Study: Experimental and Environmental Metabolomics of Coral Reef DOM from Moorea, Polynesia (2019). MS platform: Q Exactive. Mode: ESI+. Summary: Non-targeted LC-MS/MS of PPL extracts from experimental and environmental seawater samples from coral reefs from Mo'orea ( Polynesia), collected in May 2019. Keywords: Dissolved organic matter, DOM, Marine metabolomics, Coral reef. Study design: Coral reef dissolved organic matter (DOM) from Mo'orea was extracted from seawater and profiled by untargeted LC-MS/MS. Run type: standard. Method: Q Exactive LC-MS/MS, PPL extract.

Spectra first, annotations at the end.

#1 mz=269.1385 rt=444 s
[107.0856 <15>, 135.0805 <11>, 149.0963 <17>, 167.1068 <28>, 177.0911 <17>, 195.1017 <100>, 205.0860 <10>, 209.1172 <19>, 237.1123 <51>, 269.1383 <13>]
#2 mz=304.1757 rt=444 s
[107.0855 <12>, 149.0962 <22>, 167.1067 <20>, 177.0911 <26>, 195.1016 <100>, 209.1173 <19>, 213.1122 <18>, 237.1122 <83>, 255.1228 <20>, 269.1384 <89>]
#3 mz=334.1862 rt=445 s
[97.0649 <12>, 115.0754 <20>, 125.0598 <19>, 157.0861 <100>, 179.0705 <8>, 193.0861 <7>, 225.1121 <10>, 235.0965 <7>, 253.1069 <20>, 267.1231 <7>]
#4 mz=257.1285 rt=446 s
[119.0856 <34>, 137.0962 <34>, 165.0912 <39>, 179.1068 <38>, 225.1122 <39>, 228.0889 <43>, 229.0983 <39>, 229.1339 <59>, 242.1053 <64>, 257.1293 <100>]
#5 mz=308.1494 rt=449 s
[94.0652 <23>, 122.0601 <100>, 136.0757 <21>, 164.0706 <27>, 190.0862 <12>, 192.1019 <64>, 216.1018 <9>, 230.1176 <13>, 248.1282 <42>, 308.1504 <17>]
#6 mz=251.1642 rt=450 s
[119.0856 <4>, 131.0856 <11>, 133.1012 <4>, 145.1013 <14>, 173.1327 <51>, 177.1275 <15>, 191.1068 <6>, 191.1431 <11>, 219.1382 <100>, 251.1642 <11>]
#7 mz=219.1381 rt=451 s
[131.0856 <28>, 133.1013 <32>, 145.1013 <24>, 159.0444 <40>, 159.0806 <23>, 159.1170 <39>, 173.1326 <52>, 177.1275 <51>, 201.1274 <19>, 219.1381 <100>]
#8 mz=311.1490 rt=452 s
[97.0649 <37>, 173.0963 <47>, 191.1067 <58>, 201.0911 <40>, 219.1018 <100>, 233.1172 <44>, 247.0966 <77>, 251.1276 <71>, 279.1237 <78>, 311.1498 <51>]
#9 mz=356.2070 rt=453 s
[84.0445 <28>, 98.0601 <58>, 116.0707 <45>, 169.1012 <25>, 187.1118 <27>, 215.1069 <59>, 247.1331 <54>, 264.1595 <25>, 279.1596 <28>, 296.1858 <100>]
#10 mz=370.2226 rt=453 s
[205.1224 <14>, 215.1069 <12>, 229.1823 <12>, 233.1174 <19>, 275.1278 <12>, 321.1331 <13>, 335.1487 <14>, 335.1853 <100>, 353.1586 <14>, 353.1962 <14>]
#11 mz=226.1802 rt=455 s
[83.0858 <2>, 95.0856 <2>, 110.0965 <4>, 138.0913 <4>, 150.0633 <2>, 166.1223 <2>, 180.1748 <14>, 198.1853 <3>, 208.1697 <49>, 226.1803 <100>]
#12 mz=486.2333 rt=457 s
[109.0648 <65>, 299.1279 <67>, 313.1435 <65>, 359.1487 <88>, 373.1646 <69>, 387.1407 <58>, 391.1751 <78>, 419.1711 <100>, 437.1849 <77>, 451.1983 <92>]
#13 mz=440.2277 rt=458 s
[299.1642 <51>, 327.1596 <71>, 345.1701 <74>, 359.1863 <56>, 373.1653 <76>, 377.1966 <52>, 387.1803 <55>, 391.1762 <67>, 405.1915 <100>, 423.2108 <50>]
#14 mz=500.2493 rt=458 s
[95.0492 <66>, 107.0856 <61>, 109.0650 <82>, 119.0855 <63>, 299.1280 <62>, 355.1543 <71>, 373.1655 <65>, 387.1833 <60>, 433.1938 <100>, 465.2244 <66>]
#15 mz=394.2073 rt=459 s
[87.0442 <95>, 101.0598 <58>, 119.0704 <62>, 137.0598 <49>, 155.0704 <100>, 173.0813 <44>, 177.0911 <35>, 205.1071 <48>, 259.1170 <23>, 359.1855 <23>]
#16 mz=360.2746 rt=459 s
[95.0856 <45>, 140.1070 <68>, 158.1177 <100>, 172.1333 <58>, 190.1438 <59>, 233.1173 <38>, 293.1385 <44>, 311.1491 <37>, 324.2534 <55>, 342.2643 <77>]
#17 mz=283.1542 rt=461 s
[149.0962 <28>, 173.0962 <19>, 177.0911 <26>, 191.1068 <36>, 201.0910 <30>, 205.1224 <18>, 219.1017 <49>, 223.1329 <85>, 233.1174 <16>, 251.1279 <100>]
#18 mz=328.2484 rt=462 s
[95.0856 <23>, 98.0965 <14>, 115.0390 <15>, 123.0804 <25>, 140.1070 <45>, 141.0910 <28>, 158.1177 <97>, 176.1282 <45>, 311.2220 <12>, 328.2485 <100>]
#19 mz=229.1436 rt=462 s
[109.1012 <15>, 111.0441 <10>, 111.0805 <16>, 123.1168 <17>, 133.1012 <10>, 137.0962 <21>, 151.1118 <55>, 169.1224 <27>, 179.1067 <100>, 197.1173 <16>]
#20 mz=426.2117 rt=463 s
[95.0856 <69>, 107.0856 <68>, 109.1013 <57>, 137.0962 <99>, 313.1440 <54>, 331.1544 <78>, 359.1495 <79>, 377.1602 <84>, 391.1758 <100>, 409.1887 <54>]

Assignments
1 (269.1385): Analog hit: Methyl jasmonate | CCC=CCC1C(=O)CCC1CC(=O)OC | [M+H]+ | delta +43.9898 | +CO2. Likely C14H20O5, observed as [M+H]+. The scaffold is a hypothesis. Co-elutes with 2, which gives this ion as a fragment: possibly formed in the source.
2 (304.1757): The ion is C14H26NO6+.
3 (334.1862): C15H28NO7+; most likely C15H24O7 as [M+NH4]+. No structure assigned.
4 (257.1285): Fragment formulas: 229.1339 C14H17N2O+, 165.0912 C10H13O2+. The ion is C15H17N2O2+.
5 (308.1494): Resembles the [M+H]+ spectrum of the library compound (COC(Cc1ccc(NC(C)=O)cc1)C(=O)O, m/z 238.1074); the precursor differs by +C4H6O. Ion C16H22NO5+, neutral C16H21NO5. The scaffold is a hypothesis.
6 (251.1642): C15H23O3+; most likely C15H22O3 as [M+H]+. No structure assigned.
7 (219.1381): The ion is C14H19O2+. Co-elutes with 6, which gives this ion as a fragment: possibly formed in the source.
8 (311.1490): C16H23O6+; most likely C16H22O6 as [M+H]+. No structure assigned.
9 (356.2070): The ion is C18H30NO6+.
10 (370.2226): C19H32NO6+; most likely C19H28O6 as [M+NH4]+. No structure assigned.
11 (226.1802): C13H24NO2+; most likely C13H23NO2 as [M+H]+. No structure assigned.
12 (486.2333): C23H36NO10+; most likely C23H32O10 as [M+NH4]+. No structure assigned.
13 (440.2277): C22H34NO8+; most likely C22H30O8 as [M+NH4]+. No structure assigned.
14 (500.2493): Fragments: 355.1543 C21H23O5+, 109.0650 C7H9O+, 95.0492 C6H7O+. The ion is C24H38NO10+.
15 (394.2073): Main product ions: 155.0704 C8H11O3+, 119.0704 C5H11O3+, 101.0598 C5H9O2+, 87.0442 C4H7O2+. C17H32NO9+; most likely C17H28O9 as [M+NH4]+. No structure assigned. Likely class: Carboxylic acids and derivatives.
16 (360.2746): C19H38NO5+; most likely C19H37NO5 as [M+H]+. No structure assigned.
17 (283.1542): The ion is C15H23O5+.
18 (328.2484): Fragment formulas: 176.1282 C8H18NO3+, 158.1177 C8H16NO2+, 141.0910 C8H13O2+, 140.1070 C8H14NO+. The ion is C18H34NO4+.
19 (229.1436): C12H21O4+; most likely C12H20O4 as [M+H]+. No structure assigned.
20 (426.2117): The ion is C21H32NO8+.
